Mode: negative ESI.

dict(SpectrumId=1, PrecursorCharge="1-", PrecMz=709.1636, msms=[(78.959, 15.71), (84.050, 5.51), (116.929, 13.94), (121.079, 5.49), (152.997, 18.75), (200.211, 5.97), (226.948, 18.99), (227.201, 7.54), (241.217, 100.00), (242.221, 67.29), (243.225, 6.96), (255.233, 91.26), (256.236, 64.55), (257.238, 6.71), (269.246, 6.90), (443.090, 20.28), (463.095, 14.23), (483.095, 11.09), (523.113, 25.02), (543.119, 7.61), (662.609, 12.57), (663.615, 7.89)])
No confident match or formula. Elutes at 340 s. Energy setting: 30.

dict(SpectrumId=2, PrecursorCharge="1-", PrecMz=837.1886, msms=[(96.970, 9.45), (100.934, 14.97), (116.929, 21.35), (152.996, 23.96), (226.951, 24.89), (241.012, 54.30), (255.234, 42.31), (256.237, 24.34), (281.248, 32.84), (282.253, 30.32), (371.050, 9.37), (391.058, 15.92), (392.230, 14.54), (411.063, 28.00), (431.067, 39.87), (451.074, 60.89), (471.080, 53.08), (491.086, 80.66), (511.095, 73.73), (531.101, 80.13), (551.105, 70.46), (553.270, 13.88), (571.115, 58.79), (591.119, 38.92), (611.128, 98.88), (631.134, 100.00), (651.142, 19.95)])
Unassigned. Elutes at 340 s. Energy setting: 30.

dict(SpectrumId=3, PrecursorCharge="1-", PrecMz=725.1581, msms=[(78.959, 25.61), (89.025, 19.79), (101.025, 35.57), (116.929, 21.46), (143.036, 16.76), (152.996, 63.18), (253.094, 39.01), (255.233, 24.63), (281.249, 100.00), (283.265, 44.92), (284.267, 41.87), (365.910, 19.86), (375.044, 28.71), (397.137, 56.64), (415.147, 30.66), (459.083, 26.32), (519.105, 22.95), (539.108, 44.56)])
Level 4: C23H35FN4O19 | [M+Cl]-. Elutes at 340 s. Energy setting: 30.
Fragment ions: 78.959 CClO2-; 89.025 C3H5O3-; 101.025 C4H5O3-; 255.233 C16H31O2-; 281.249 C18H33O2-; 365.910 C4HClN3O15-; 519.105 C14H23N4O17-

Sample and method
Organism: Lacticaseibacillus casei
Acquired on: Thermo Orbitrap Exploris 120
Medium: MRS
Material: bacterial cells
Genotype: evolved strain
Treatment: hydrogen peroxide oxidative stress
Method: negative ion mode, reversed phase
Dose: 1.5 mM
Time: 2 hours
Data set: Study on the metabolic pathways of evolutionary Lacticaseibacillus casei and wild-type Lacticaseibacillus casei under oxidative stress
